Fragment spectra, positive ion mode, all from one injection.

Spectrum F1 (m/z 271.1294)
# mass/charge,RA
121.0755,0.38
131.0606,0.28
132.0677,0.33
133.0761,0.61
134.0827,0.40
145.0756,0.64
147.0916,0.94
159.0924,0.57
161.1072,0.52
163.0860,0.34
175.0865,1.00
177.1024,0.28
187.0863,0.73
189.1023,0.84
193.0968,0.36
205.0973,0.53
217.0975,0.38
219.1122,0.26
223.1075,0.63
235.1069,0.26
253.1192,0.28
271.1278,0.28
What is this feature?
Ion C12H19N2O5+, likely [M+H]+ of C12H18N2O5; structure open. Estimated probability 0.93. Retention 1.6 min.
Candidates, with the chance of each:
OCC(O)C=Cc1cnc(CC(O)C(O)CO)cn1 as [M+H]+ 43%
4-[6-(2,3,4-trihydroxybutyl)pyrazin-2-yl]butane-1,2,3-triol, OCC(O)C(O)Cc1cncc(CC(O)C(O)CO)n1 as [M+H-H2O]+ 6%
not listed 51%
Assigned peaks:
121.0755 C7H9N2+
131.0606 C8H7N2+
132.0677 C8H8N2+•
133.0761 C8H9N2+
134.0827 C8H10N2+•
145.0756 C9H9N2+
159.0924 C10H11N2+
161.1072 C10H13N2+
163.0860 C9H11N2O+
175.0865 C10H11N2O+ loss of C2H8O4
177.1024 C10H13N2O+ loss of C2H6O4
187.0863 C11H11N2O+ loss of CH8O4
189.1023 C11H13N2O+ loss of CH6O4
193.0968 C10H13N2O2+ loss of C2H6O3
205.0973 C11H13N2O2+ loss of CH6O3
217.0975 C12H13N2O2+ loss of 3 H2O
223.1075 C11H15N2O3+ loss of CH4O2
235.1069 C12H15N2O3+ loss of 2 H2O
253.1192 C12H17N2O4+ loss of H2O
271.1278 C12H19N2O5+ (precursor)

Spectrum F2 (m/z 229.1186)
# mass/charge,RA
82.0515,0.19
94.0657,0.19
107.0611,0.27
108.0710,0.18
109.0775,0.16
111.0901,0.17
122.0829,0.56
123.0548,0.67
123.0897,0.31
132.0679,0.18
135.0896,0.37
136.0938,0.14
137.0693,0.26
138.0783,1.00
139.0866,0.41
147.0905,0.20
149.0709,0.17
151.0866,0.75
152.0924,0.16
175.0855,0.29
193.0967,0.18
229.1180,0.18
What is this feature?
Ion C10H17N2O4+, likely [M+H]+ of C10H16N2O4; structure open. Likely class: Diazines. Estimated probability 0.99. Retention 1.7 min.
Candidates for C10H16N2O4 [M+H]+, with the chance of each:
1-(5-ethylpyrazin-2-yl)butane-1,2,3,4-tetrol, CCc1cnc(C(O)C(O)C(O)CO)cn1 18%
1-(6-ethylpyrazin-2-yl)butane-1,2,3,4-tetrol, CCc1cncc(C(O)C(O)C(O)CO)n1 14%
1-(5,6-dimethylpyrazin-2-yl)butane-1,2,3,4-tetrol, Cc1ncc(C(O)C(O)C(O)CO)nc1C 4%
not listed 64%
Assigned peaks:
94.0657 C6H8N+
107.0611 C6H7N2+
122.0829 C7H10N2+•
123.0548 C6H7N2O+
132.0679 C8H8N2+•
138.0783 C7H10N2O+•
139.0866 C7H11N2O+ loss of C3H6O3
149.0709 C8H9N2O+ loss of C2H8O3
151.0866 C8H11N2O+ loss of C2H6O3
175.0855 C10H11N2O+ loss of 3 H2O
193.0967 C10H13N2O2+ loss of 2 H2O
229.1180 C10H17N2O4+ (precursor)

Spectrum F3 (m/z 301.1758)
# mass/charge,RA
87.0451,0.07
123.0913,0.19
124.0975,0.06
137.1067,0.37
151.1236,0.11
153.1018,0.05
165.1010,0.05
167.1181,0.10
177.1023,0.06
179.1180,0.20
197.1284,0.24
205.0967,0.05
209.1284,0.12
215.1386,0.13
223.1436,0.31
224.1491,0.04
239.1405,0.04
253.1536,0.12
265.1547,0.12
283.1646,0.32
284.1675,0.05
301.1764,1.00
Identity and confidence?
Best formula C14H24N2O5 as [M+H]+; not identified further. Retention 1.7 min.
Assigned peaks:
87.0451 C4H7O2+
123.0913 C7H11N2+
137.1067 C8H13N2+
151.1236 C9H15N2+
153.1018 C8H13N2O+
165.1010 C9H13N2O+
167.1181 C9H15N2O+
179.1180 C10H15N2O+
197.1284 C10H17N2O2+
205.0967 C11H13N2O2+ loss of C3H12O3
209.1284 C11H17N2O2+ loss of C3H8O3
215.1386 C10H19N2O3+ loss of C4H6O2
223.1436 C12H19N2O2+ loss of C2H6O3
239.1405 C12H19N2O3+ loss of C2H6O2
253.1536 C13H21N2O3+ loss of CH4O2
265.1547 C14H21N2O3+ loss of 2 H2O
283.1646 C14H23N2O4+ loss of H2O
301.1764 C14H25N2O5+ (precursor)

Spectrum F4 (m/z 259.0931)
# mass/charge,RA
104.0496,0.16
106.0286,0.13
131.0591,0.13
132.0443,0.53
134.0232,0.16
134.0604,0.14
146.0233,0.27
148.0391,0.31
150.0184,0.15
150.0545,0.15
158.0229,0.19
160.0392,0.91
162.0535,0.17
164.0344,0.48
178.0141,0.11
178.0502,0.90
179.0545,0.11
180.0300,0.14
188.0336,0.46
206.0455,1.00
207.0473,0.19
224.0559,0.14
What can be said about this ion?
The ion is C10H15N2O6+. Estimated probability 0.99. Retention 1.7 min.
Assigned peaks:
104.0496 C7H6N+
106.0286 C6H4NO+
131.0591 C8H7N2+
132.0443 C8H6NO+
134.0232 C7H4NO2+
134.0604 C8H8NO+
148.0391 C8H6NO2+
150.0184 C7H4NO3+
150.0545 C8H8NO2+
160.0392 C9H6NO2+ loss of CH9NO4
164.0344 C8H6NO3+ loss of C2H9NO3
178.0502 C9H8NO3+ loss of CH7NO3
180.0300 C8H6NO4+ loss of C2H9NO2
188.0336 C10H6NO3+ loss of H9NO3
206.0455 C10H8NO4+ loss of 2 H2O + NH3
224.0559 C10H10NO5+ loss of H2O + NH3

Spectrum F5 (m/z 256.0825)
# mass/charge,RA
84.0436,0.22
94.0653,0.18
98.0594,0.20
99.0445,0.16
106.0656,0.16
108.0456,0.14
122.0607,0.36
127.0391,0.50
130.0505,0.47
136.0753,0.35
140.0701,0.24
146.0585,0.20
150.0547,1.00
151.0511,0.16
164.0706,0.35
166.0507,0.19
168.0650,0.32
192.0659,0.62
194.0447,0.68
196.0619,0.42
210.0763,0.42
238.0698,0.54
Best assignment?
Ion C11H14NO6+, likely [M+H]+ of C11H13NO6; structure open. Estimated probability 0.71. Retention 1.8 min.
Assigned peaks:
84.0436 C4H6NO+
94.0653 C6H8N+
98.0594 C5H8NO+
99.0445 C5H7O2+
106.0656 C7H8N+
122.0607 C7H8NO+
127.0391 C6H7O3+
130.0505 C5H8NO3+
136.0753 C8H10NO+
140.0701 C7H10NO2+
150.0547 C8H8NO2+
164.0706 C9H10NO2+ loss of C2H4O4
166.0507 C8H8NO3+ loss of C3H6O3
168.0650 C8H10NO3+ loss of C3H4O3
192.0659 C10H10NO3+ loss of CH2O2 + H2O
194.0447 C9H8NO4+ loss of C2H6O2
210.0763 C10H12NO4+ loss of CH2O2
238.0698 C11H12NO5+ loss of H2O

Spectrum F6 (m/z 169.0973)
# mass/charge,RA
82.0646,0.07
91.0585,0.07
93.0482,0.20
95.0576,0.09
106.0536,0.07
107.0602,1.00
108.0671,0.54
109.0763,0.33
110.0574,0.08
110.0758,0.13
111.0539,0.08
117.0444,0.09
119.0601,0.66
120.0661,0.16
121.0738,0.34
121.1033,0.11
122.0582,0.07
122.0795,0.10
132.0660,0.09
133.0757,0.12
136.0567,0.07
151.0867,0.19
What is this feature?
Ion C8H13N2O2+, likely [M+H]+ of C8H12N2O2; structure open. Estimated probability 0.95. Retention 1.8 min.
Candidates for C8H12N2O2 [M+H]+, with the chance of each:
2-[3-(2-hydroxyethyl)pyrazin-2-yl]ethanol, OCCc1nccnc1CCO 32%
not listed 68%
Assigned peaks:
82.0646 C5H8N+ loss of C3H5NO2
107.0602 C6H7N2+ loss of C2H6O2
108.0671 C6H8N2+•
109.0763 C6H9N2+ loss of C2H4O2
117.0444 C7H5N2+ loss of CH8O2
119.0601 C7H7N2+ loss of CH6O2
133.0757 C8H9N2+ loss of 2 H2O
151.0867 C8H11N2O+ loss of H2O

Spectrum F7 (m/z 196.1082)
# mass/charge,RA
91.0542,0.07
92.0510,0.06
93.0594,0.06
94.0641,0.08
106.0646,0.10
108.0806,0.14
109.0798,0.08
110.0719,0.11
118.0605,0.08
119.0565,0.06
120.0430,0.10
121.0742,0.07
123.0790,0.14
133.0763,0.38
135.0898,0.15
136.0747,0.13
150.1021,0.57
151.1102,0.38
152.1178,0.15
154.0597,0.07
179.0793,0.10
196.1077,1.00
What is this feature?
The ion is C9H14N3O2+. Estimated probability 1.00. Retention 1.9 min.
Assigned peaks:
91.0542 C7H7+
94.0641 C6H8N+
106.0646 C7H8N+ loss of C2H6N2O2
108.0806 C7H10N+ loss of C2H4N2O2
110.0719 C5H8N3+ loss of C4H6O2
118.0605 C3H8N3O2+ loss of C6H6
123.0790 C6H9N3+•
133.0763 C8H9N2+ loss of CH5NO2
136.0747 C8H10NO+ loss of CH4N2O
150.1021 C8H12N3+ loss of CH2O2
151.1102 C8H13N3+•
152.1178 C8H14N3+ loss of CO2
196.1077 C9H14N3O2+ (precursor)

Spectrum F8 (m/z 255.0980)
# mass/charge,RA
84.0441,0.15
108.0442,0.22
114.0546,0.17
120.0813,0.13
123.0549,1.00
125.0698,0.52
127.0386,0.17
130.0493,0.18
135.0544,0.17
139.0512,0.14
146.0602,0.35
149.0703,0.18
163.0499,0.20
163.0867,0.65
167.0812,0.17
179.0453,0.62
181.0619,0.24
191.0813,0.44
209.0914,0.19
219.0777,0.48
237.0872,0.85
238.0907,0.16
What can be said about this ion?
Tentative composition C11H15N2O5+. Estimated probability 0.88. Retention 1.9 min.
Assigned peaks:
84.0441 C4H6NO+
108.0442 C6H6NO+
114.0546 C5H8NO2+
120.0813 C8H10N+
123.0549 C6H7N2O+
125.0698 C6H9N2O+
127.0386 C6H7O3+
130.0493 C5H8NO3+
135.0544 C7H7N2O+
139.0512 C6H7N2O2+
146.0602 C9H8NO+
149.0703 C8H9N2O+
163.0499 C8H7N2O2+ loss of C3H8O3
163.0867 C9H11N2O+ loss of C2H4O4
167.0812 C8H11N2O2+ loss of C3H4O3
179.0453 C8H7N2O3+ loss of C3H8O2
181.0619 C8H9N2O3+ loss of C3H6O2
191.0813 C10H11N2O2+ loss of CH2O2 + H2O
209.0914 C10H13N2O3+ loss of CH2O2
219.0777 C11H11N2O3+ loss of 2 H2O
237.0872 C11H13N2O4+ loss of H2O

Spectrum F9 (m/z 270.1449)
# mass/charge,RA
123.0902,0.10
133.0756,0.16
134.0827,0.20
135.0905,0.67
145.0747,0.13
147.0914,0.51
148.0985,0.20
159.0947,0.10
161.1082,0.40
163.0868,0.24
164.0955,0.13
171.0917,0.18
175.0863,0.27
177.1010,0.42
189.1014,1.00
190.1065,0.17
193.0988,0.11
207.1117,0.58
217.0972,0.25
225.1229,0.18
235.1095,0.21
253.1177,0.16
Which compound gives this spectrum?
Tentative composition C12H20N3O4+. Estimated probability 0.89. Retention 2.0 min.
Assigned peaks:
133.0756 C8H9N2+
134.0827 C8H10N2+•
145.0747 C9H9N2+
148.0985 C9H12N2+•
161.1082 C10H13N2+
163.0868 C9H11N2O+
164.0955 C9H12N2O+•
171.0917 C11H11N2+ loss of CH9NO4
175.0863 C10H11N2O+ loss of C2H9NO3
177.1010 C10H13N2O+ loss of C2H7NO3
189.1014 C11H13N2O+ loss of CH7NO3
207.1117 C11H15N2O2+ loss of CH5NO2
217.0972 C12H13N2O2+ loss of 2 H2O + NH3
225.1229 C11H17N2O3+ loss of CH3NO
253.1177 C12H17N2O4+ loss of NH3

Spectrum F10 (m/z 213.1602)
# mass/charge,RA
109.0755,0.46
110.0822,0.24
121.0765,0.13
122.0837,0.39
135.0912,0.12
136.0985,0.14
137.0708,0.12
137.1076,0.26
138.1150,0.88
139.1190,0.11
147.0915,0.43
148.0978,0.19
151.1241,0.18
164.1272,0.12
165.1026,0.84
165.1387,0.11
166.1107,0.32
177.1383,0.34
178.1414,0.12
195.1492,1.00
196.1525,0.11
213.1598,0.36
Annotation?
The ion is C11H21N2O2+. Estimated probability 0.99. Retention 2.1 min.
Assigned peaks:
109.0755 C6H9N2+
122.0837 C7H10N2+•
136.0985 C8H12N2+•
137.1076 C8H13N2+ loss of C3H8O2
151.1241 C9H15N2+ loss of C2H6O2
165.1026 C9H13N2O+ loss of C2H8O
165.1387 C10H17N2+ loss of CH4O2
166.1107 C9H14N2O+•
177.1383 C11H17N2+ loss of 2 H2O
195.1492 C11H19N2O+ loss of H2O
213.1598 C11H21N2O2+ (precursor)

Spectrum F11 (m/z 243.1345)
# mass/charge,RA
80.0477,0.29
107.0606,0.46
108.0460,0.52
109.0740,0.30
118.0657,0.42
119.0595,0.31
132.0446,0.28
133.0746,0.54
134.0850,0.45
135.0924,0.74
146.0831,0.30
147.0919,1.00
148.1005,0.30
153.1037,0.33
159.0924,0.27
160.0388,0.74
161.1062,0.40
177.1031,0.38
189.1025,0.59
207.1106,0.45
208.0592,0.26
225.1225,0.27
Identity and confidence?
Ion C11H19N2O4+, likely [M+H]+ of C11H18N2O4; structure open. Estimated probability 0.95. Retention 2.1 min.
Assigned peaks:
107.0606 C6H7N2+
118.0657 C8H8N+
119.0595 C7H7N2+
132.0446 C8H6NO+
134.0850 C8H10N2+•
146.0831 C9H10N2+•
148.1005 C9H12N2+•
159.0924 C10H11N2+ loss of CH8O4
161.1062 C10H13N2+ loss of CH6O4
177.1031 C10H13N2O+ loss of CH6O3
189.1025 C11H13N2O+ loss of 3 H2O
225.1225 C11H17N2O3+ loss of H2O

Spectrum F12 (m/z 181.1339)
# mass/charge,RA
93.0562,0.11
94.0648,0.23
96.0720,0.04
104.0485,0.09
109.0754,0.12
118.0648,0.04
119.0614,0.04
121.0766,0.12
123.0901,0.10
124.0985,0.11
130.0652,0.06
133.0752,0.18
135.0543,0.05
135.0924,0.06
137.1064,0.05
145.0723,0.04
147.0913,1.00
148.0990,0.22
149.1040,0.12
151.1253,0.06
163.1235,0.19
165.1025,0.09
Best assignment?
Ion C10H17N2O+, likely [M+H]+ of C10H16N2O; structure open. Estimated probability 0.97. Retention 2.1 min.
Assigned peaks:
93.0562 C6H7N+•
94.0648 C6H8N+ loss of C4H9NO
104.0485 C7H6N+ loss of C3H11NO
109.0754 C6H9N2+ loss of C4H8O
118.0648 C8H8N+ loss of C2H9NO
119.0614 C7H7N2+ loss of C3H10O
121.0766 C7H9N2+ loss of C3H8O
133.0752 C8H9N2+ loss of C2H8O
137.1064 C8H13N2+ loss of C2H4O
148.0990 C9H12N2+•
163.1235 C10H15N2+ loss of H2O
165.1025 C9H13N2O+ loss of CH4

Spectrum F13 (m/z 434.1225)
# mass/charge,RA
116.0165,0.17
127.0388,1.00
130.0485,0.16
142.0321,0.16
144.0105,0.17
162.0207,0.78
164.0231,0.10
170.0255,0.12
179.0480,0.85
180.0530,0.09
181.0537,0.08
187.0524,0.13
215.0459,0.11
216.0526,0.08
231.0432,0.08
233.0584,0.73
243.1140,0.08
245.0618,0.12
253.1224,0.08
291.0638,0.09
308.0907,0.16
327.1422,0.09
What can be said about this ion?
Ion C16H24N3O9S+, likely [M+H]+ of C16H23N3O9S; structure open. Likely class: Carboxylic acids and derivatives. Estimated probability 0.94. Retention 2.2 min.
Assigned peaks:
116.0165 C4H6NOS+
127.0388 C6H7O3+
142.0321 C6H8NOS+
144.0105 C5H6NO2S+
187.0524 C7H11N2O2S+
215.0459 C11H7N2O3+
216.0526 C5H14NO6S+
231.0432 C8H11N2O4S+
243.1140 C14H15N2O2+
291.0638 C10H15N2O6S+
308.0907 C10H18N3O6S+

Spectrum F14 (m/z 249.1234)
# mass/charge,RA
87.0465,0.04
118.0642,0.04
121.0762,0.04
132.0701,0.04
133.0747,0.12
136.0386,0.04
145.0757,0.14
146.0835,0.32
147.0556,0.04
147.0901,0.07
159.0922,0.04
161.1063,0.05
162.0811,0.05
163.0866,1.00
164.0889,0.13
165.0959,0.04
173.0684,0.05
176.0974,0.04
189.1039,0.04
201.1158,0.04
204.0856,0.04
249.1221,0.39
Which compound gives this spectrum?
Ion C13H17N2O3+, likely [M+H]+ of C13H16N2O3; structure open. Estimated probability 0.81. Retention 2.3 min.
Assigned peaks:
136.0386 C7H6NO2+
145.0757 C9H9N2+
146.0835 C9H10N2+•
147.0556 C8H7N2O+
161.1063 C10H13N2+ loss of C3H4O3
163.0866 C9H11N2O+ loss of C4H6O2
249.1221 C13H17N2O3+ (precursor)

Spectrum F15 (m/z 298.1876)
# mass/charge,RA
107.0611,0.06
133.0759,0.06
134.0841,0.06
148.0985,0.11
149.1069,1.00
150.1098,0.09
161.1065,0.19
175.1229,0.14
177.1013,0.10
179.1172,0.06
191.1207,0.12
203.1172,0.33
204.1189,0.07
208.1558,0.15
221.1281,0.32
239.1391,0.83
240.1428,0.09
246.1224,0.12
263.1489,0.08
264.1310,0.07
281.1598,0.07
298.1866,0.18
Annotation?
Tentative composition C13H24N5O3+. Estimated probability 0.51. Retention 2.5 min.
Assigned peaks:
107.0611 C6H7N2+
133.0759 C8H9N2+
148.0985 C9H12N2+•
149.1069 C9H13N2+
161.1065 C10H13N2+
175.1229 C11H15N2+
177.1013 C10H13N2O+
179.1172 C10H15N2O+
203.1172 C12H15N2O+ loss of CH9N3O2
208.1558 C10H18N5+ loss of C3H6O3
221.1281 C12H17N2O2+ loss of CH7N3O
239.1391 C12H19N2O3+ loss of CH5N3
263.1489 C13H19N4O2+ loss of H2O + NH3
281.1598 C13H21N4O3+ loss of NH3
298.1866 C13H24N5O3+ (precursor)

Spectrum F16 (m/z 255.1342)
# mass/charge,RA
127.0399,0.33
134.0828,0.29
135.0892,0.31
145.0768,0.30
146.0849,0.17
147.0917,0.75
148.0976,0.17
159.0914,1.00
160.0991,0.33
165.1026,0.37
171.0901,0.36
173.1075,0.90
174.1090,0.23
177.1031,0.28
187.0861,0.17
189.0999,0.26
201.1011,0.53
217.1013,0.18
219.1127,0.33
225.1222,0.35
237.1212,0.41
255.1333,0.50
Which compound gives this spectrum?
The ion is C12H19N2O4+. Estimated probability 0.99. Retention 2.6 min.
Assigned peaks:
127.0399 C6H7O3+
134.0828 C8H10N2+•
145.0768 C9H9N2+
146.0849 C9H10N2+•
159.0914 C10H11N2+ loss of C2H8O4
160.0991 C10H12N2+•
165.1026 C9H13N2O+ loss of C3H6O3
173.1075 C11H13N2+ loss of CH6O4
177.1031 C10H13N2O+ loss of C2H6O3
187.0861 C11H11N2O+ loss of CH8O3
201.1011 C12H13N2O+ loss of 3 H2O
219.1127 C12H15N2O2+ loss of 2 H2O
225.1222 C11H17N2O3+ loss of CH2O
255.1333 C12H19N2O4+ (precursor)

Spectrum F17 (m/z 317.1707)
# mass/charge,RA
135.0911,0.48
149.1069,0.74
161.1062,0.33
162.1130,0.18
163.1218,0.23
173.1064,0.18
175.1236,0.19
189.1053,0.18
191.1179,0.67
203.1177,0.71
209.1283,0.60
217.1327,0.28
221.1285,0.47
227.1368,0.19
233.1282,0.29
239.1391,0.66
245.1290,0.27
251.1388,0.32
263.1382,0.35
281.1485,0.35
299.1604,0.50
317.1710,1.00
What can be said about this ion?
Ion C14H25N2O6+, likely [M+H]+ of C14H24N2O6; structure open. Estimated probability 0.96. Retention 2.7 min.
Assigned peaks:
149.1069 C9H13N2+
161.1062 C10H13N2+
162.1130 C7H16NO3+
163.1218 C10H15N2+
173.1064 C11H13N2+
175.1236 C11H15N2+
191.1179 C11H15N2O+
203.1177 C12H15N2O+
209.1283 C11H17N2O2+
217.1327 C13H17N2O+
221.1285 C12H17N2O2+ loss of C2H8O4
233.1282 C13H17N2O2+ loss of CH8O4
239.1391 C12H19N2O3+ loss of C2H6O3
245.1290 C14H17N2O2+ loss of H8O4
251.1388 C13H19N2O3+ loss of CH6O3
263.1382 C14H19N2O3+ loss of 3 H2O
281.1485 C14H21N2O4+ loss of 2 H2O
299.1604 C14H23N2O5+ loss of H2O
317.1710 C14H25N2O6+ (precursor)

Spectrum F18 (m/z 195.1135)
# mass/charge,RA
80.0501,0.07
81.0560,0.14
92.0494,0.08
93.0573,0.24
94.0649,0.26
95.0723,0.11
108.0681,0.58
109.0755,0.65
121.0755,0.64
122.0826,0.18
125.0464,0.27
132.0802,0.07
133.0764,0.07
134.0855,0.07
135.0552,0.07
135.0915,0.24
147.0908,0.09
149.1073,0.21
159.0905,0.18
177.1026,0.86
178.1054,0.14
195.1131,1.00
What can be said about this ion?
Ion C10H15N2O2+, likely [M+H]+ of C10H14N2O2; structure open. Likely class: Carboxylic acids and derivatives. Estimated probability 1.00. Retention 2.7 min.
Assigned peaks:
80.0501 C5H6N+
92.0494 C6H6N+
93.0573 C6H7N+•
94.0649 C6H8N+
108.0681 C6H8N2+•
109.0755 C6H9N2+ loss of C4H6O2
121.0755 C7H9N2+ loss of C3H6O2
122.0826 C7H10N2+•
125.0464 C6H7NO2+•
132.0802 C9H10N+ loss of CH5NO2
133.0764 C8H9N2+ loss of C2H6O2
135.0552 C7H7N2O+ loss of C3H8O
149.1073 C9H13N2+ loss of CH2O2
159.0905 C10H11N2+ loss of 2 H2O
177.1026 C10H13N2O+ loss of H2O
195.1131 C10H15N2O2+ (precursor)

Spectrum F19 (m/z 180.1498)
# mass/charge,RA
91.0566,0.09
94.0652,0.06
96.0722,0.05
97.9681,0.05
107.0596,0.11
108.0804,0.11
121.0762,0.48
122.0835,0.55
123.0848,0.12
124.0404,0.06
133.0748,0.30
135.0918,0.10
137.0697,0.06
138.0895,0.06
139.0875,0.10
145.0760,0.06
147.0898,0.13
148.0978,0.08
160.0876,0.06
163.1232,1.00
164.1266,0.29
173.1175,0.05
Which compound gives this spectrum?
Ion C10H18N3+, likely [M+H]+ of C10H17N3; structure open. Estimated probability 0.91. Retention 2.8 min.
Assigned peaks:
94.0652 C6H8N+ loss of C4H10N2
107.0596 C6H7N2+ loss of C4H11N
108.0804 C7H10N+ loss of C3H8N2
121.0762 C7H9N2+ loss of C3H9N
122.0835 C7H10N2+•
163.1232 C10H15N2+ loss of NH3

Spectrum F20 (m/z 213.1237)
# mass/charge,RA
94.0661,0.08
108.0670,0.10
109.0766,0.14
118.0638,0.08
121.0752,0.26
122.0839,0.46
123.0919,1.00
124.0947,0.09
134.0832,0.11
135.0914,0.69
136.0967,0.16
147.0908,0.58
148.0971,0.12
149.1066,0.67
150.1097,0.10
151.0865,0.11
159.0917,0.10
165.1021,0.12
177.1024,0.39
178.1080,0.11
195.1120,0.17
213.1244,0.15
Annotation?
Ion C10H17N2O3+, likely [M+H]+ of C10H16N2O3; structure open. Likely class: Diazines. Estimated probability 0.98. Retention 2.8 min.
Candidates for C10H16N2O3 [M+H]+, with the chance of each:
4-(5,6-dimethylpyrazin-2-yl)butane-1,2,3-triol, Cc1ncc(CC(O)C(O)CO)nc1C 13%
Cc1cnc(C)c(CC(O)C(O)CO)n1 (in silico) 6%
Cc1cnc(CC(O)C(O)CO)c(C)n1 (in silico) 3%
not listed 78%
Assigned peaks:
94.0661 C6H8N+
109.0766 C6H9N2+
118.0638 C8H8N+ loss of C2H9NO3
121.0752 C7H9N2+ loss of C3H8O3
122.0839 C7H10N2+•
123.0919 C7H11N2+ loss of C3H6O3
134.0832 C8H10N2+•
148.0971 C6H14NO3+ loss of C4H3N
149.1066 C9H13N2+ loss of CH2O2 + H2O
151.0865 C8H11N2O+ loss of C2H6O2
159.0917 C10H11N2+ loss of 3 H2O
165.1021 C9H13N2O+ loss of CH4O2
177.1024 C10H13N2O+ loss of 2 H2O
195.1120 C10H15N2O2+ loss of H2O
213.1244 C10H17N2O3+ (precursor)

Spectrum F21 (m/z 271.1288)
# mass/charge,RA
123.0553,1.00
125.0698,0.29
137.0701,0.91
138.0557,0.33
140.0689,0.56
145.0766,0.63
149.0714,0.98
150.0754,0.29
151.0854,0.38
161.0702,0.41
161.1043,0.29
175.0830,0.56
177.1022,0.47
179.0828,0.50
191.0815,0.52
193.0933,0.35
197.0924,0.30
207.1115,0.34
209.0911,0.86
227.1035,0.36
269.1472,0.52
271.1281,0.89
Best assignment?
Tentative composition C12H19N2O5+. Estimated probability 0.65. Retention 3.0 min.
Candidates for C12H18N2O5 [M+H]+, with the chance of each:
OCC(O)C=Cc1cnc(CC(O)C(O)CO)cn1 10%
CC(O)C(O)C(O)c1cnc(C=CC(O)CO)cn1 (in silico) 8%
not listed 82%
Assigned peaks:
123.0553 C6H7N2O+
125.0698 C6H9N2O+
137.0701 C7H9N2O+
138.0557 C7H8NO2+
145.0766 C9H9N2+
149.0714 C8H9N2O+
151.0854 C8H11N2O+
161.0702 C9H9N2O+
177.1022 C10H13N2O+ loss of C2H6O4
191.0815 C10H11N2O2+ loss of C2H8O3
197.0924 C9H13N2O3+ loss of C3H6O2
207.1115 C11H15N2O2+ loss of CH2O2 + H2O
209.0911 C10H13N2O3+ loss of C2H6O2
227.1035 C10H15N2O4+ loss of C2H4O
271.1281 C12H19N2O5+ (precursor)

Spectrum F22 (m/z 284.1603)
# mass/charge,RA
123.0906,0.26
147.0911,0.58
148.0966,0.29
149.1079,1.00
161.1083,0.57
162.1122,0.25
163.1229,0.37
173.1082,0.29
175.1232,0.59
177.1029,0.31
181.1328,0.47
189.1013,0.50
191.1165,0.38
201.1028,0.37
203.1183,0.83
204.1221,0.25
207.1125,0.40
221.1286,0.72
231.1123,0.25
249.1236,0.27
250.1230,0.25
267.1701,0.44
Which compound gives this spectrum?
The ion is C13H22N3O4+. Estimated probability 0.91. Retention 3.1 min.
Assigned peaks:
123.0906 C7H11N2+
149.1079 C9H13N2+
161.1083 C10H13N2+
163.1229 C10H15N2+
173.1082 C11H13N2+
175.1232 C11H15N2+
177.1029 C10H13N2O+
181.1328 C10H17N2O+
189.1013 C11H13N2O+ loss of C2H9NO3
191.1165 C11H15N2O+ loss of C2H7NO3
201.1028 C12H13N2O+ loss of CH9NO3
203.1183 C12H15N2O+ loss of CH7NO3
207.1125 C11H15N2O2+ loss of C2H7NO2
221.1286 C12H17N2O2+ loss of CH5NO2
231.1123 C13H15N2O2+ loss of 2 H2O + NH3
249.1236 C13H17N2O3+ loss of H2O + NH3

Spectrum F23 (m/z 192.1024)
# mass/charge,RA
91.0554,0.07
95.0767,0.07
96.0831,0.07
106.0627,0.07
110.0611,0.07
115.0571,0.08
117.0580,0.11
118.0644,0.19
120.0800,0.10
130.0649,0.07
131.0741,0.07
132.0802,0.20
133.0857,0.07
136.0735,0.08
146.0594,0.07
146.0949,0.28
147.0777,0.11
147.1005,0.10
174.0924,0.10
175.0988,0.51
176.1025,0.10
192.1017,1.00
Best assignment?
The ion is C11H14NO2+. Estimated probability 0.98. Retention 3.1 min.
Assigned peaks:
91.0554 C7H7+
110.0611 C6H8NO+ loss of C5H6O
117.0580 C8H7N+•
118.0644 C8H8N+ loss of C3H6O2
120.0800 C8H10N+ loss of C3H4O2
130.0649 C9H8N+ loss of C2H6O2
132.0802 C9H10N+ loss of C2H4O2
146.0594 C9H8NO+ loss of C2H6O
174.0924 C11H12NO+ loss of H2O
175.0988 C11H13NO+•
192.1017 C11H14NO2+ (precursor)

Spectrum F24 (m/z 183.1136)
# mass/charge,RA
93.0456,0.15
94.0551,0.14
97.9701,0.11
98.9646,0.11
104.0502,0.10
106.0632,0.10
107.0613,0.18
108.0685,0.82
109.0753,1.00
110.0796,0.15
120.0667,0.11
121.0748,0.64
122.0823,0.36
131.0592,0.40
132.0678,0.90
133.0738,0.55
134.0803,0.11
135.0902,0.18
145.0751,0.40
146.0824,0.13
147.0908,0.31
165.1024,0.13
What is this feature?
Ion C9H15N2O2+, likely [M+H]+ of C9H14N2O2; structure open. Estimated probability 0.95. Retention 3.3 min.
Assigned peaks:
93.0456 C5H5N2+ loss of C4H10O2
104.0502 C7H6N+ loss of C2H9NO2
107.0613 C6H7N2+ loss of C3H8O2
108.0685 C6H8N2+•
109.0753 C6H9N2+ loss of C3H6O2
121.0748 C7H9N2+ loss of C2H6O2
131.0592 C8H7N2+ loss of CH8O2
132.0678 C8H8N2+•
165.1024 C9H13N2O+ loss of H2O

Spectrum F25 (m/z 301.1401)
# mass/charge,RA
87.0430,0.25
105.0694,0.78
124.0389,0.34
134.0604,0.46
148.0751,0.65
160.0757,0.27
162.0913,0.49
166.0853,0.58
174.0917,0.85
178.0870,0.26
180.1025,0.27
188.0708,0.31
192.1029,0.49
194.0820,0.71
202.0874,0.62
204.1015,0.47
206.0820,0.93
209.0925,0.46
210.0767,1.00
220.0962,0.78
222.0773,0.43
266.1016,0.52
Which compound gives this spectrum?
The ion is C13H21N2O6+. Estimated probability 0.97. Retention 3.3 min.
Assigned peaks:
87.0430 C4H7O2+
105.0694 C8H9+
124.0389 C6H6NO2+
134.0604 C8H8NO+
148.0751 C9H10NO+
160.0757 C10H10NO+
162.0913 C10H12NO+
166.0853 C9H12NO2+
174.0917 C11H12NO+
178.0870 C10H12NO2+
180.1025 C10H14NO2+
188.0708 C11H10NO2+
192.1029 C11H14NO2+
194.0820 C10H12NO3+
202.0874 C12H12NO2+ loss of CH9NO4
204.1015 C12H14NO2+ loss of CH7NO4
206.0820 C11H12NO3+ loss of C2H9NO3
209.0925 C10H13N2O3+ loss of C3H8O3
210.0767 C10H12NO4+ loss of C3H9NO2
220.0962 C12H14NO3+ loss of CH7NO3
222.0773 C11H12NO4+ loss of C2H9NO2
266.1016 C13H16NO5+ loss of H2O + NH3

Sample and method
Species: Solanum tuberosum
Instrument: maXis Impact
Preparation in this study: Potato samples processed by six cooking methods, extracted, 5 ul injected on C18 reversed-phase UHPLC, Bruker maXis Impact, positive-mode LC-MS/MS.
Method: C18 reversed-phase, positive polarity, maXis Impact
Flesh color: Red
Strain: Mountain Rose
Material: potato tuber
Treatment: Chips
Study: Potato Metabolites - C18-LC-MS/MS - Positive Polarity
